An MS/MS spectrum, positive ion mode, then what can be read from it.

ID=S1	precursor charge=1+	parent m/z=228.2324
57.0707[5] (C4H9+)
69.0703[5] (C5H9+)
71.0862[4] (C5H11+)
72.0449[4] (C3H6NO+)
83.0855[3] (C6H11+)
116.1073[3] (C6H14NO+)
228.2324[100] (C14H30NO+ (precursor))
END
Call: Ion C14H30NO+, likely [M+H]+ of C14H29NO; structure open. (p = 0.97). Observed at 14.2 min.
Chance of each structure for C14H29NO [M+H]+: 0.46 NN-Dimethyllauramide, CCCCCCCCCCCC(=O)N(C)C; 0.05 Tetradecanamide, CCCCCCCCCCCCCC(N)=O; 0.49 other

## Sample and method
Acquired on: Q Exactive HF
Preparation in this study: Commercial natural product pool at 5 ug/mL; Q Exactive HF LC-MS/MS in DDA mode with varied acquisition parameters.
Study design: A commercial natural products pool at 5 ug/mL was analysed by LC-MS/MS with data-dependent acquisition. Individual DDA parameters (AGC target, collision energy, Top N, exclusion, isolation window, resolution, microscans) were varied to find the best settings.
Material: commercial natural products pool
Method: DDA, isolation window setting 4
Dose: 5 ug/mL
Data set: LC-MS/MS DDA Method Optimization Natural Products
